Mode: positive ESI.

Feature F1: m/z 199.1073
• m/z 199.108, y 38, annotation C9H15N2O3+ (precursor)
• m/z 181.133, y 16
• m/z 181.097, y 33, annotation C9H13N2O2+ (H2O lost)
• m/z 163.087, y 40, annotation C9H11N2O+ (2 H2O lost)
• m/z 151.087, y 11, annotation C8H11N2O+ (CH4O2 lost)
• m/z 146.961, y 4
• m/z 137.071, y 10, annotation C7H9N2O+ (C2H6O2 lost)
• m/z 135.091, y 20, annotation C8H11N2+ (CH2O2 + H2O lost)
• m/z 133.076, y 4
• m/z 128.951, y 5
• m/z 125.071, y 3
• m/z 123.055, y 3
• m/z 121.076, y 18, annotation C7H9N2+ (C2H6O3 lost)
• m/z 109.076, y 3
• m/z 100.076, y 100, annotation C5H10NO+ (C4H5NO2 lost)
• m/z 74.097, y 4, annotation C4H12N+
• m/z 70.065, y 7, annotation C4H8N+
Call: Ion C9H15N2O3+, likely [M+H]+ of C9H14N2O3; structure open. It comes off at 27 s.
Chance of each structure for C9H14N2O3 [M+H]+: 2-Methyl-3-(2',3',4'-trihydroxybutyl)pyrazine, Cc1nccnc1CC(O)C(O)CO (0.36) | 4-(6-methylpyrazin-2-yl)butane-1,2,3-triol, Cc1cncc(CC(O)C(O)CO)n1 (0.13) | other (0.51)

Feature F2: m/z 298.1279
• m/z 281.121, y 7
• m/z 280.117, y 85, annotation C14H18NO5+ (H2O lost)
• m/z 263.111, y 8
• m/z 262.107, y 92, annotation C14H16NO4+ (2 H2O lost)
• m/z 252.123, y 13, annotation C13H18NO4+ (CH2O2 lost)
• m/z 244.097, y 9, annotation C14H14NO3+ (3 H2O lost)
• m/z 235.116, y 7
• m/z 234.112, y 100, annotation C13H16NO3+ (CH2O2 + H2O lost)
• m/z 216.102, y 19, annotation C13H14NO2+ (CH6O4 lost)
• m/z 198.091, y 17, annotation C13H12NO+
• m/z 166.086, y 8, annotation C9H12NO2+
• m/z 162.091, y 4, annotation C10H12NO+
• m/z 156.081, y 14, annotation C11H10N+
• m/z 144.081, y 11, annotation C10H10N+
• m/z 132.081, y 21, annotation C9H10N+
• m/z 131.058, y 19
• m/z 131.049, y 5, annotation C9H7O+
• m/z 130.065, y 13, annotation C9H8N+
• m/z 120.081, y 41, annotation C8H10N+
• m/z 108.044, y 5
• m/z 91.054, y 16, annotation C7H7+
• m/z 87.032, y 7
Call: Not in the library, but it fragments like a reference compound (O=CC(NC(Cc1ccccc1)C(=O)O)C(O)C(O)C(O)CO) offset by -30.0106 = -CH2O. Likely C14H19NO6, observed as [M+H]+. Treat the relationship as a lead only. It comes off at 30 s.

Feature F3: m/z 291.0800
• m/z 291.084, y 24
• m/z 132.102, y 8
• m/z 132.065, y 100, annotation C5H10NO3+
• m/z 116.071, y 11, annotation C5H10NO2+
• m/z 110.072, y 7
• m/z 99.044, y 7, annotation C5H7O2+
• m/z 88.040, y 12, annotation C3H6NO2+
• m/z 86.097, y 14
• m/z 86.060, y 27, annotation C4H8NO+
• m/z 84.081, y 9, annotation C5H10N+
• m/z 84.045, y 10, annotation C4H6NO+
• m/z 81.034, y 31, annotation C5H5O+
• m/z 72.081, y 6, annotation C4H10N+
• m/z 70.065, y 58, annotation C4H8N+
• m/z 64.087, y 6
Call: Best formula C14H14N2O3S as [M+H]+; not identified further. It comes off at 42 s.

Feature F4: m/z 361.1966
• m/z 361.194, y 9, annotation C16H29N2O7+ (precursor)
• m/z 343.187, y 27, annotation C16H27N2O6+ (H2O lost)
• m/z 326.179, y 8
• m/z 325.176, y 89, annotation C16H25N2O5+ (2 H2O lost)
• m/z 308.166, y 4
• m/z 307.164, y 100, annotation C16H23N2O4+ (3 H2O lost)
• m/z 226.107, y 5, annotation C11H16NO4+
• m/z 215.138, y 15, annotation C10H19N2O3+
• m/z 200.128, y 78, annotation C10H18NO3+
• m/z 199.121, y 4
• m/z 184.097, y 5, annotation C9H14NO3+
• m/z 182.117, y 18, annotation C10H16NO2+
• m/z 166.123, y 10, annotation C10H16NO+
• m/z 164.107, y 50, annotation C10H14NO+
• m/z 126.091, y 4, annotation C7H12NO+
• m/z 126.054, y 4
• m/z 116.071, y 40, annotation C5H10NO2+
• m/z 114.055, y 5, annotation C5H8NO2+
• m/z 86.097, y 15, annotation C5H12N+
• m/z 84.081, y 11, annotation C5H10N+
• m/z 72.081, y 16, annotation C4H10N+
• m/z 70.066, y 22, annotation C4H8N+
Call: Tentative composition C16H29N2O7+. It comes off at 35 s.

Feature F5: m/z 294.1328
• m/z 294.131, y 49, annotation C15H20NO5+ (precursor)
• m/z 277.125, y 9
• m/z 276.123, y 89, annotation C15H18NO4+ (H2O lost)
• m/z 258.113, y 11, annotation C15H16NO3+ (2 H2O lost)
• m/z 249.132, y 10
• m/z 248.128, y 100, annotation C14H18NO3+ (CH2O2 lost)
• m/z 230.118, y 9, annotation C14H16NO2+ (CH2O2 + H2O lost)
• m/z 212.107, y 10, annotation C14H14NO+ (CH6O4 lost)
• m/z 178.086, y 12, annotation C10H12NO2+
• m/z 174.092, y 23, annotation C11H12NO+
• m/z 166.086, y 11, annotation C9H12NO2+
• m/z 162.091, y 9, annotation C10H12NO+
• m/z 145.073, y 37
• m/z 144.081, y 9, annotation C10H10N+
• m/z 132.081, y 37, annotation C9H10N+
• m/z 131.049, y 8, annotation C9H7O+
• m/z 130.065, y 23, annotation C9H8N+
• m/z 120.081, y 62, annotation C8H10N+
• m/z 91.054, y 31, annotation C7H7+
• m/z 87.031, y 14
• m/z 85.028, y 10, annotation C4H5O2+
• m/z 70.065, y 13, annotation C4H8N+
Call: Ion formula C15H20NO5+; adduct and structure open. It comes off at 41 s.

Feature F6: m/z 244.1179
• m/z 244.118, y 100, annotation C11H18NO5+ (precursor)
• m/z 227.139, y 4
• m/z 226.107, y 54, annotation C11H16NO4+ (H2O lost)
• m/z 208.097, y 7, annotation C11H14NO3+ (2 H2O lost)
• m/z 180.066, y 9, annotation C9H10NO3+ (C2H8O2 lost)
• m/z 168.066, y 57, annotation C8H10NO3+ (C3H8O2 lost)
• m/z 147.113, y 6
• m/z 142.086, y 91, annotation C7H12NO2+
• m/z 140.071, y 21, annotation C7H10NO2+
• m/z 129.102, y 7
• m/z 125.024, y 4, annotation C6H5O3+
• m/z 122.060, y 5, annotation C7H8NO+
• m/z 121.065, y 11, annotation C8H9O+
• m/z 116.070, y 17, annotation C5H10NO2+
• m/z 114.091, y 11, annotation C6H12NO+
• m/z 103.039, y 4, annotation C4H7O3+
• m/z 101.107, y 5
• m/z 96.081, y 6, annotation C6H10N+
• m/z 85.028, y 21, annotation C4H5O2+
• m/z 84.081, y 53, annotation C5H10N+
• m/z 84.045, y 5, annotation C4H6NO+
• m/z 70.065, y 26, annotation C4H8N+
Call: Ion formula C11H18NO5+; adduct and structure open. It comes off at 34 s.

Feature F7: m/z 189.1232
• m/z 143.118, y 61, annotation C7H15N2O+ (CH2O2 lost)
• m/z 132.102, y 46, annotation C6H14NO2+ (C2H3NO lost)
• m/z 86.096, y 100, annotation C5H12N+
• m/z 75.056, y 20, annotation C2H7N2O+
• m/z 69.070, y 4
Call: Ion C8H17N2O3+, likely [M+H]+ of C8H16N2O3; structure open. It comes off at 31 s.
Chance of each structure for C8H16N2O3 [M+H]+: Gly-Ile, CCC(C)C(NC(=O)CN)C(=O)O (0.16) | Gly-Leu, CC(C)CC(NC(=O)CN)C(=O)O (0.12) | other (0.72)

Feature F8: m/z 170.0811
• m/z 170.081, y 100, annotation C8H12NO3+ (precursor)
• m/z 153.054, y 4, annotation C8H9O3+ (NH3 lost)
• m/z 152.071, y 6, annotation C8H10NO2+ (H2O lost)
• m/z 151.122, y 4
• m/z 151.087, y 21
• m/z 142.086, y 28, annotation C7H12NO2+ (CO lost)
• m/z 133.076, y 4
• m/z 125.107, y 6
• m/z 125.071, y 6
• m/z 125.060, y 5, annotation C7H9O2+ (CH3NO lost)
• m/z 124.076, y 47, annotation C7H10NO+ (CH2O2 lost)
• m/z 124.040, y 4, annotation C6H6NO2+ (C2H6O lost)
• m/z 123.044, y 5, annotation C7H7O2+ (CH5NO lost)
• m/z 114.091, y 8, annotation C6H12NO+ (C2O2 lost)
• m/z 111.044, y 4, annotation C6H7O2+ (C2H5NO lost)
• m/z 109.076, y 4
• m/z 106.065, y 5, annotation C7H8N+ (CH2O2 + H2O lost)
• m/z 96.081, y 14, annotation C6H10N+ (C2H2O3 lost)
• m/z 86.096, y 4, annotation C5H12N+ (C3O3 lost)
• m/z 82.065, y 17, annotation C5H8N+ (C3H4O3 lost)
• m/z 81.034, y 4, annotation C5H5O+ (C3H7NO2 lost)
• m/z 70.065, y 31, annotation C4H8N+
Call: Ion formula C8H12NO3+; adduct and structure open. It comes off at 35 s.

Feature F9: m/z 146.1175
• m/z 130.086, y 5, annotation C6H12NO2+ (CH4 lost)
• m/z 130.050, y 23
• m/z 122.019, y 7
• m/z 101.115, y 3
• m/z 100.112, y 100, annotation C6H14N+ (CH2O2 lost)
• m/z 84.081, y 15, annotation C5H10N+ (C2H6O2 lost)
• m/z 84.044, y 27, annotation C4H6NO+ (C3H10O lost)
• m/z 83.086, y 4
Call: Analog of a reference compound (CC(O)CNC(C)C(=O)O); mass difference -1.9793, +CH2 -O. Ion C7H16NO2+, neutral C7H15NO2. Treat the relationship as a lead only. It comes off at 39 s.

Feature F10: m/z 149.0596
• m/z 149.060, y 4, annotation C9H9O2+ (precursor)
• m/z 131.049, y 9, annotation C9H7O+ (H2O lost)
• m/z 130.050, y 5
• m/z 121.065, y 6, annotation C8H9O+ (CO lost)
• m/z 107.049, y 50, annotation C7H7O+ (C2H2O lost)
• m/z 104.058, y 4
• m/z 103.054, y 100, annotation C8H7+ (CH2O2 lost)
• m/z 102.055, y 7
• m/z 93.070, y 10, annotation C7H9+ (C2O2 lost)
• m/z 84.044, y 22
• m/z 79.054, y 43, annotation C6H7+ (C3H2O2 lost)
Call: Ion C9H9O2+, likely [M+H]+ of C9H8O2; structure open. It comes off at 29 s.

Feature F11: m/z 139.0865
• m/z 139.087, y 80, annotation C7H11N2O+ (precursor)
• m/z 122.096, y 19
• m/z 122.079, y 5
• m/z 121.076, y 100, annotation C7H9N2+ (H2O lost)
• m/z 121.040, y 3
• m/z 116.966, y 20
• m/z 112.039, y 10
• m/z 111.968, y 6
• m/z 111.055, y 3
• m/z 109.076, y 20, annotation C6H9N2+ (CH2O lost)
• m/z 98.984, y 9
• m/z 95.060, y 4, annotation C5H7N2+ (C2H4O lost)
• m/z 80.050, y 8, annotation C5H6N+ (C2H5NO lost)
• m/z 74.097, y 8
• m/z 72.081, y 26, annotation C4H10N+ (C3HNO lost)
• m/z 56.965, y 24
Call: Ion C7H11N2O+, likely [M+H]+ of C7H10N2O; structure open. It comes off at 37 s.

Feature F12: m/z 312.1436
• m/z 295.136, y 8
• m/z 294.133, y 100, annotation C15H20NO5+ (H2O lost)
• m/z 277.126, y 7
• m/z 276.123, y 96, annotation C15H18NO4+ (2 H2O lost)
• m/z 266.138, y 11, annotation C14H20NO4+ (CH2O2 lost)
• m/z 258.112, y 9, annotation C15H16NO3+ (3 H2O lost)
• m/z 248.128, y 85, annotation C14H18NO3+ (CH2O2 + H2O lost)
• m/z 230.118, y 8, annotation C14H16NO2+ (CH6O4 lost)
• m/z 213.124, y 31
• m/z 212.107, y 8, annotation C14H14NO+
• m/z 197.128, y 11
• m/z 178.086, y 9, annotation C10H12NO2+
• m/z 174.091, y 18, annotation C11H12NO+
• m/z 169.134, y 13
• m/z 166.086, y 11, annotation C9H12NO2+
• m/z 145.073, y 29
• m/z 132.081, y 26, annotation C9H10N+
• m/z 130.065, y 16, annotation C9H8N+
• m/z 120.081, y 45, annotation C8H10N+
• m/z 116.071, y 7, annotation C5H10NO2+
• m/z 91.054, y 19, annotation C7H7+
• m/z 70.065, y 33, annotation C4H8N+
Call: Ion C15H22NO6+, likely [M+H]+ of C15H21NO6; structure open. It comes off at 41 s.
Chance of each structure for C15H21NO6 [M+H]+: CC1OC(O)(CNC(Cc2ccccc2)C(=O)O)C(O)C1O (in silico) (0.13) | other (0.87)

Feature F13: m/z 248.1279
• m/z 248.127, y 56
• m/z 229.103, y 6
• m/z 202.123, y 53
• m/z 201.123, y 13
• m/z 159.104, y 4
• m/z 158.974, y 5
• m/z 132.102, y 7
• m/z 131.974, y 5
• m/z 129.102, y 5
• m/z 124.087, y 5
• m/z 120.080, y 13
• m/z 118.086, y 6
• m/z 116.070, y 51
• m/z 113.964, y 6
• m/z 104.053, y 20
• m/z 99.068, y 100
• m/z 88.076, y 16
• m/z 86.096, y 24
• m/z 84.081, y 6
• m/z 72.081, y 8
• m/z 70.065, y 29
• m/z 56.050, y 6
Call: No confident match or formula. It comes off at 44 s.

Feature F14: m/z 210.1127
• m/z 210.112, y 84, annotation C11H16NO3+ (precursor)
• m/z 205.038, y 20
• m/z 193.050, y 6
• m/z 192.102, y 19, annotation C11H14NO2+ (H2O lost)
• m/z 187.917, y 12
• m/z 187.027, y 12
• m/z 186.991, y 15
• m/z 167.071, y 6, annotation C9H11O3+ (C2H5N lost)
• m/z 165.055, y 5, annotation C9H9O3+ (C2H7N lost)
• m/z 164.071, y 17, annotation C9H10NO2+ (C2H6O lost)
• m/z 151.097, y 31
• m/z 149.060, y 17, annotation C9H9O2+ (C2H7NO lost)
• m/z 139.087, y 11
• m/z 137.060, y 5, annotation C8H9O2+ (C3H7NO lost)
• m/z 133.086, y 13
• m/z 116.070, y 12, annotation C5H10NO2+ (C6H6O lost)
• m/z 110.060, y 5, annotation C6H8NO+
• m/z 90.063, y 5
• m/z 89.060, y 100
• m/z 70.065, y 40, annotation C4H8N+
• m/z 59.050, y 18, annotation C3H7O+
• m/z 56.965, y 13
Call: Ion formula C11H16NO3+; adduct and structure open. It comes off at 44 s.

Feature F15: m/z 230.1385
• m/z 230.139, y 28, annotation C11H20NO4+ (precursor)
• m/z 212.128, y 36, annotation C11H18NO3+ (H2O lost)
• m/z 207.019, y 10
• m/z 196.061, y 22
• m/z 189.007, y 9
• m/z 187.109, y 10
• m/z 184.133, y 53, annotation C10H18NO2+ (CH2O2 lost)
• m/z 166.123, y 18, annotation C10H16NO+ (CH2O2 + H2O lost)
• m/z 132.102, y 28, annotation C6H14NO2+ (C5H6O2 lost)
• m/z 130.086, y 10, annotation C6H12NO2+
• m/z 128.071, y 11, annotation C6H10NO2+
• m/z 116.071, y 58, annotation C5H10NO2+
• m/z 115.063, y 18
• m/z 114.091, y 11, annotation C6H12NO+
• m/z 100.076, y 100, annotation C5H10NO+
• m/z 98.060, y 14, annotation C5H8NO+
• m/z 86.097, y 75, annotation C5H12N+
• m/z 86.060, y 11, annotation C4H8NO+
• m/z 84.081, y 23, annotation C5H10N+
• m/z 84.045, y 12, annotation C4H6NO+
• m/z 72.081, y 14, annotation C4H10N+
• m/z 70.065, y 42, annotation C4H8N+
Call: Ion C11H20NO4+, likely [M+H]+ of C11H19NO4; structure open. Class: Carboxylic acids and derivatives. It comes off at 28 s.

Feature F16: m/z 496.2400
• m/z 270.145, y 54, annotation C12H20N3O4+
• m/z 213.123, y 5, annotation C10H17N2O3+
• m/z 166.086, y 4
• m/z 155.082, y 98, annotation C7H11N2O2+
• m/z 127.087, y 100, annotation C6H11N2O+
• m/z 120.081, y 4, annotation C8H10N+
• m/z 116.071, y 9, annotation C5H10NO2+
• m/z 70.065, y 34, annotation C4H8N+
Call: Ion formula C22H34N5O8+; adduct and structure open. Class: Polypeptides. It comes off at 29 s.

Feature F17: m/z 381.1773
• m/z 266.114, y 12, annotation C12H16N3O4+
• m/z 213.124, y 27, annotation C10H17N2O3+
• m/z 183.077, y 4, annotation C8H11N2O3+
• m/z 116.071, y 8, annotation C5H10NO2+
• m/z 70.065, y 100, annotation C4H8N+
Call: Ion C17H25N4O6+, likely [M+H]+ of C17H24N4O6; structure open. Class: Polypeptides. It comes off at 51 s.
Chance of each structure for C17H24N4O6 [M+H]+: O=C1CCC(C(=O)NCC(=O)N2CCCC2C(=O)N2CCCC2C(=O)O)N1 (in silico) (0.20) | other (0.80)

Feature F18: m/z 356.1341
• m/z 339.127, y 5
• m/z 338.123, y 78, annotation C16H20NO7+ (H2O lost)
• m/z 320.113, y 71, annotation C16H18NO6+ (2 H2O lost)
• m/z 310.127, y 23, annotation C15H20NO6+ (CH2O2 lost)
• m/z 292.118, y 76, annotation C15H18NO5+ (CH2O2 + H2O lost)
• m/z 274.108, y 5, annotation C15H16NO4+ (CH6O4 lost)
• m/z 244.097, y 13, annotation C14H14NO3+
• m/z 198.092, y 12, annotation C13H12NO+
• m/z 164.042, y 19
• m/z 163.039, y 100, annotation C9H7O3+
• m/z 162.091, y 10, annotation C10H12NO+
• m/z 156.081, y 10, annotation C11H10N+
• m/z 145.029, y 5, annotation C9H5O2+
• m/z 144.081, y 14, annotation C10H10N+
• m/z 132.081, y 15, annotation C9H10N+
• m/z 130.065, y 15, annotation C9H8N+
• m/z 126.055, y 5, annotation C6H8NO2+
• m/z 120.081, y 40, annotation C8H10N+
• m/z 116.071, y 9, annotation C5H10NO2+
• m/z 111.044, y 15, annotation C6H7O2+
• m/z 91.054, y 9, annotation C7H7+
• m/z 70.065, y 13, annotation C4H8N+
Call: Ion C16H22NO8+, likely [M+H]+ of C16H21NO8; structure open. It comes off at 47 s.
Chance of each structure for C16H21NO8 [M+H]+: COC1C(C(=O)NC(Cc2ccccc2)C(=O)O)OC(O)C(O)C1O (in silico) (0.10) | COC1C(O)OC(C(=O)NC(Cc2ccccc2)C(=O)O)C(O)C1O (in silico) (0.03) | other (0.87)

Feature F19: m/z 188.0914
• m/z 188.093, y 41, annotation C8H14NO4+ (precursor)
• m/z 170.063, y 73
• m/z 163.940, y 25
• m/z 145.134, y 73
• m/z 142.086, y 42, annotation C7H12NO2+ (CH2O2 lost)
• m/z 132.102, y 21, annotation C6H14NO2+ (C2O2 lost)
• m/z 128.951, y 26
• m/z 128.107, y 65
• m/z 128.071, y 100, annotation C6H10NO2+ (C2H4O2 lost)
• m/z 126.055, y 23, annotation C6H8NO2+ (C2H6O2 lost)
• m/z 123.945, y 20
• m/z 116.071, y 34, annotation C5H10NO2+ (C3H4O2 lost)
• m/z 114.091, y 26, annotation C6H12NO+ (C2H2O3 lost)
• m/z 112.076, y 25, annotation C6H10NO+ (C2H4O3 lost)
• m/z 101.060, y 26, annotation C5H9O2+ (C3H5NO2 lost)
• m/z 91.039, y 21, annotation C3H7O3+ (C5H7NO lost)
• m/z 87.044, y 33, annotation C4H7O2+
• m/z 86.096, y 92, annotation C5H12N+
• m/z 84.045, y 46, annotation C4H6NO+
• m/z 72.045, y 28, annotation C3H6NO+
• m/z 70.065, y 84, annotation C4H8N+
• m/z 55.935, y 24
Call: Ion C8H14NO4+, likely [M+H]+ of C8H13NO4; structure open. It comes off at 40 s.

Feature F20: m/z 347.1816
• m/z 347.179, y 10, annotation C15H27N2O7+ (precursor)
• m/z 329.171, y 15, annotation C15H25N2O6+ (H2O lost)
• m/z 311.160, y 52, annotation C15H23N2O5+ (2 H2O lost)
• m/z 294.152, y 6
• m/z 293.149, y 83, annotation C15H21N2O4+ (3 H2O lost)
• m/z 253.118, y 16, annotation C12H17N2O4+ (C3H10O3 lost)
• m/z 251.137, y 6
• m/z 215.139, y 6, annotation C10H19N2O3+
• m/z 204.124, y 17, annotation C9H18NO4+
• m/z 201.124, y 11, annotation C9H17N2O3+
• m/z 194.081, y 8
• m/z 186.113, y 100, annotation C9H16NO3+
• m/z 168.102, y 17, annotation C9H14NO2+
• m/z 152.107, y 10, annotation C9H14NO+
• m/z 150.091, y 43, annotation C9H12NO+
• m/z 136.040, y 8, annotation C7H6NO2+
• m/z 116.071, y 22, annotation C5H10NO2+
• m/z 114.055, y 6, annotation C5H8NO2+
• m/z 86.097, y 15, annotation C5H12N+
• m/z 84.081, y 12, annotation C5H10N+
• m/z 72.081, y 10, annotation C4H10N+
• m/z 70.065, y 15, annotation C4H8N+
Call: Ion C15H27N2O7+, likely [M+H]+ of C15H26N2O7; structure open. Class: Carboxylic acids and derivatives. It comes off at 33 s.

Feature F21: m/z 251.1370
• m/z 251.137, y 100, annotation C11H20N2NaO3+ (precursor)
• m/z 233.092, y 4
• m/z 210.951, y 4
• m/z 178.914, y 4
• m/z 154.163, y 4
• m/z 154.084, y 37, annotation C6H13NNaO2+ (C5H7NO lost)
• m/z 138.053, y 46, annotation C5H9NNaO2+
• m/z 120.081, y 6, annotation C8H10N+
• m/z 116.071, y 6, annotation C5H10NO2+
• m/z 115.060, y 4
• m/z 112.076, y 5, annotation C6H10NO+
• m/z 86.097, y 5, annotation C5H12N+
• m/z 84.081, y 7, annotation C5H10N+
• m/z 70.066, y 27, annotation C4H8N+
• m/z 66.960, y 3
• m/z 59.050, y 7, annotation C3H7O+
Call: Ion C11H20N2NaO3+, likely [M+Na]+ of C11H20N2O3; structure open. Class: Carboxylic acids and derivatives. It comes off at 50 s.
Chance of each structure for C11H20N2O3 [M+Na]+: Leucylproline, CC(C)CC(N)C(=O)N1CCCC1C(=O)O (0.11) | Pro-ile, CCC(C)C(NC(=O)C1CCCN1)C(=O)O (0.07) | H-Ile-Pro-OH, CCC(C)C(N)C(=O)N1CCCC1C(=O)O (0.04) | other (0.78)

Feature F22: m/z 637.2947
• m/z 491.224, y 9, annotation C22H31N6O7+
• m/z 469.240, y 14, annotation C20H33N6O7+
• m/z 380.194, y 14, annotation C17H26N5O5+
• m/z 372.190, y 6
• m/z 355.161, y 6
• m/z 335.171, y 9
• m/z 323.171, y 17
• m/z 266.114, y 35, annotation C12H16N3O4+
• m/z 258.108, y 5, annotation C10H16N3O5+
• m/z 226.118, y 16, annotation C10H16N3O3+
• m/z 212.140, y 8, annotation C10H18N3O2+
• m/z 183.077, y 6, annotation C8H11N2O3+
• m/z 115.087, y 3
• m/z 70.065, y 100, annotation C4H8N+
Call: Ion C27H41N8O10+, likely [M+H]+ of C27H40N8O10; structure open. It comes off at 36 s.
Chance of each structure for C27H40N8O10 [M+H]+: NC(=O)CCC(NC(=O)C(CCC(N)=O)NC(=O)C1CCCN1C(=O)C1CCCN1C(=O)CNC(=O)C1CCC(=O)N1)C(=O)O (in silico) (0.16) | other (0.84)

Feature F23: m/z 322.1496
• m/z 322.148, y 15, annotation C13H24NO8+ (precursor)
• m/z 305.140, y 5
• m/z 304.139, y 72, annotation C13H22NO7+ (H2O lost)
• m/z 287.132, y 7
• m/z 286.128, y 76, annotation C13H20NO6+ (2 H2O lost)
• m/z 281.021, y 7
• m/z 276.144, y 38, annotation C12H22NO6+ (CH2O2 lost)
• m/z 259.136, y 7
• m/z 258.133, y 100, annotation C12H20NO5+ (CH2O2 + H2O lost)
• m/z 240.123, y 25, annotation C12H18NO4+ (CH6O4 lost)
• m/z 213.124, y 5
• m/z 210.112, y 10, annotation C11H16NO3+
• m/z 164.107, y 10, annotation C10H14NO+
• m/z 128.107, y 10, annotation C7H14NO+
• m/z 126.055, y 5, annotation C6H8NO2+
• m/z 120.081, y 5, annotation C8H10N+
• m/z 116.071, y 5, annotation C5H10NO2+
• m/z 111.044, y 13, annotation C6H7O2+
• m/z 98.096, y 7, annotation C6H12N+
• m/z 86.097, y 37, annotation C5H12N+
• m/z 81.034, y 10, annotation C5H5O+
• m/z 70.065, y 10, annotation C4H8N+
Call: Ion C13H24NO8+, likely [M+H]+ of C13H23NO8; structure open. Class: Carboxylic acids and derivatives. It comes off at 30 s.

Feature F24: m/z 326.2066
• m/z 326.207, y 8, annotation C16H28N3O4+ (precursor)
• m/z 227.103, y 9, annotation C10H15N2O4+ (C6H13N lost)
• m/z 214.127, y 6
• m/z 213.123, y 100, annotation C10H17N2O3+
• m/z 211.144, y 27, annotation C11H19N2O2+
• m/z 183.149, y 23, annotation C10H19N2O+
• m/z 126.055, y 5, annotation C6H8NO2+
• m/z 116.071, y 29, annotation C5H10NO2+
• m/z 100.076, y 12, annotation C5H10NO+
• m/z 98.060, y 6, annotation C5H8NO+
• m/z 86.096, y 22, annotation C5H12N+
• m/z 70.065, y 84, annotation C4H8N+
Call: Ion C16H28N3O4+, likely [M+H]+ of C16H27N3O4; structure open. Class: Polypeptides. It comes off at 31 s.
Chance of each structure for C16H27N3O4 [M+H]+: Ile-Pro-Pro, CCC(C)C(N)C(=O)N1CCCC1C(=O)N1CCCC1C(=O)O (0.56) | Leu-Pro-Pro, CC(C)CC(N)C(=O)N1CCCC1C(=O)N1CCCC1C(=O)O (0.13) | other (0.31)

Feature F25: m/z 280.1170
• m/z 280.117, y 15, annotation C14H18NO5+ (precursor)
• m/z 235.116, y 8
• m/z 234.112, y 100, annotation C13H16NO3+ (CH2O2 lost)
• m/z 216.102, y 32, annotation C13H14NO2+ (CH2O2 + H2O lost)
• m/z 198.091, y 6, annotation C13H12NO+ (CH6O4 lost)
• m/z 188.107, y 12, annotation C12H14NO+ (C2H4O4 lost)
• m/z 177.102, y 5
• m/z 170.097, y 5, annotation C12H12N+
• m/z 156.081, y 12, annotation C11H10N+
• m/z 136.076, y 18, annotation C8H10NO+
• m/z 120.081, y 10, annotation C8H10N+
• m/z 116.071, y 21, annotation C5H10NO2+
• m/z 101.116, y 4
• m/z 100.112, y 6, annotation C6H14N+
• m/z 88.076, y 3
• m/z 70.065, y 7, annotation C4H8N+
Call: Ion C14H18NO5+, likely [M+H]+ of C14H17NO5; structure open. It comes off at 44 s.

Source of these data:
Species: Homo sapiens
Mass spectrometer: Q Exactive
Preparation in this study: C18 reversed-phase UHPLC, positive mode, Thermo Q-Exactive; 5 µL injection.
Run details: time: 12:00; method: C18 reversed-phase, positive mode, Q Exactive
Dataset: SEED - - part 1 Jan 2018
Keywords: SEED, Human
MassIVE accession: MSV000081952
